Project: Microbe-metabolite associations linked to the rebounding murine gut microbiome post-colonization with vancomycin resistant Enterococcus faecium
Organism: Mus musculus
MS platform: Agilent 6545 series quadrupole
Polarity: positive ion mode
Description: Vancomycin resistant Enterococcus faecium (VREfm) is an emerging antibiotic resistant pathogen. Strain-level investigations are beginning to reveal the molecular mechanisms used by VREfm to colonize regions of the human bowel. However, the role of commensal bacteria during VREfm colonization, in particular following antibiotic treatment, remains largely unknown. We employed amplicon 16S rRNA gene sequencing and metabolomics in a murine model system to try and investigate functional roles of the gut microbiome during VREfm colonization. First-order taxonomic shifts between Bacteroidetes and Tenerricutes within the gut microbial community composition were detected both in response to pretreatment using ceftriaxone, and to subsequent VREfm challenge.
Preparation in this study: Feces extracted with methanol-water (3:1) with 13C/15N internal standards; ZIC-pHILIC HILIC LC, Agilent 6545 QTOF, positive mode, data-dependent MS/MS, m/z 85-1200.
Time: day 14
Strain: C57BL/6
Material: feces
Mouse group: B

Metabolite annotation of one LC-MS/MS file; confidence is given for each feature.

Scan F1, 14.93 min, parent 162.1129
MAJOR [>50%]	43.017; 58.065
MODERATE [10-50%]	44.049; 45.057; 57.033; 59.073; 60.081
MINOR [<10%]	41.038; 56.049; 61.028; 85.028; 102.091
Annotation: Ion formula C7H16NO3+; adduct and structure open.
Annotated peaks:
m/z 102.091 C5H12NO+
m/z 85.028 C4H5O2+
m/z 60.081 C3H10N+
m/z 58.065 C3H8N+
m/z 57.033 C3H5O+
m/z 44.049 C2H6N+
m/z 43.017 C2H3O+

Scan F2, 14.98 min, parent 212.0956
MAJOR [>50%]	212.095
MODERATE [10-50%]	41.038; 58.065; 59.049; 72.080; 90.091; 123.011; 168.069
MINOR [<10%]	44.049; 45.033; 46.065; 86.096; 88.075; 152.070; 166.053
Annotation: Ion formula C7H18NO4S+; adduct and structure open. Likely class: Organic sulfonic acids and derivatives.
Annotated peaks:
m/z 212.095 C7H18NO4S+ precursor
m/z 168.069 C5H14NO3S+
m/z 123.011 C3H7O3S+
m/z 90.091 C4H12NO+
m/z 88.075 C4H10NO+
m/z 72.080 C4H10N+
m/z 59.049 C3H7O+
m/z 58.065 C3H8N+
m/z 46.065 C2H8N+
m/z 45.033 C2H5O+
m/z 41.038 C3H5+

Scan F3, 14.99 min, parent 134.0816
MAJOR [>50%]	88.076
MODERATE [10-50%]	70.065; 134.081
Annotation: Ion C5H12NO3+, likely [M+H]+ of C5H11NO3; structure open. Likely class: Carboxylic acids and derivatives.
Chance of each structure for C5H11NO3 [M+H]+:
2-amino-4-hydroxypentanoic acid, CC(O)CC(N)C(=O)O: 14%
CCC(O)C(N)C(=O)O: 4%
2-Amino-4-hydroxy-3-methylbutanoic acid, CC(CO)C(N)C(=O)O: 4%
NC(CCCO)C(=O)O: 4%
something else: 74%
Annotated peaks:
m/z 134.081 C5H12NO3+ precursor
m/z 88.076 C4H10NO+
m/z 70.065 C4H8N+

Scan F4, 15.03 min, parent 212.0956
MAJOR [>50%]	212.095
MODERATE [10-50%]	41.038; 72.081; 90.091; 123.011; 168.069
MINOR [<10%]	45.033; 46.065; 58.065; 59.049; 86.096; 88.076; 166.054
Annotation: Ion formula C7H18NO4S+; adduct and structure open. Likely class: Organic sulfonic acids and derivatives.
Annotated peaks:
m/z 212.095 C7H18NO4S+ precursor
m/z 168.069 C5H14NO3S+
m/z 123.011 C3H7O3S+
m/z 90.091 C4H12NO+
m/z 88.076 C4H10NO+
m/z 72.081 C4H10N+
m/z 59.049 C3H7O+
m/z 58.065 C3H8N+
m/z 46.065 C2H8N+
m/z 45.033 C2H5O+
m/z 41.038 C3H5+

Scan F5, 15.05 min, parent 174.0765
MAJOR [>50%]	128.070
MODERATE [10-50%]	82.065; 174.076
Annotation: Ion C7H12NO4+, likely [M+H]+ of C7H11NO4; structure open.
Chance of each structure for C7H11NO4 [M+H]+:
ACPD, NC1(C(=O)O)CCC(C(=O)O)C1: 7%
3-methylpyrrolidine-2,5-dicarboxylic acid, CC1CC(C(=O)O)NC1C(=O)O: 3%
CC1(C(=O)O)CCC(C(=O)O)N1 (in silico): 3%
something else: 87%
Annotated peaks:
m/z 174.076 C7H12NO4+ precursor
m/z 128.070 C6H10NO2+
m/z 82.065 C5H8N+

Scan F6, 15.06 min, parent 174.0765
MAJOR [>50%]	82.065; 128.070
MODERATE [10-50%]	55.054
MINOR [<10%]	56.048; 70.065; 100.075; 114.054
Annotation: Ion C7H12NO4+, likely [M+H]+ of C7H11NO4; structure open. Likely class: Carboxylic acids and derivatives.
Annotated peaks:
m/z 128.070 C6H10NO2+
m/z 82.065 C5H8N+
m/z 55.054 C4H7+

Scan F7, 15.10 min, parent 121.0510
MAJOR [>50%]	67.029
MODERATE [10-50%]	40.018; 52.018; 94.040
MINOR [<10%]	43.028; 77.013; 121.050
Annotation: Purine, C5H4N4, [M+H]+, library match (level 2). SMILES c1ncc2nc[nH]c2n1.
Annotated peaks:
m/z 121.050 C5H5N4+ precursor
m/z 94.040 C4H4N3+
m/z 67.029 C3H3N2+
m/z 52.018 C3H2N+
m/z 40.018 C2H2N+

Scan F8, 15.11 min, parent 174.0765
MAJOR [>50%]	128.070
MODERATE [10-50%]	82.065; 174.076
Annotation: Ion C7H12NO4+, likely [M+H]+ of C7H11NO4; structure open. Likely class: Carboxylic acids and derivatives.
Annotated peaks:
m/z 174.076 C7H12NO4+ precursor
m/z 128.070 C6H10NO2+
m/z 82.065 C5H8N+
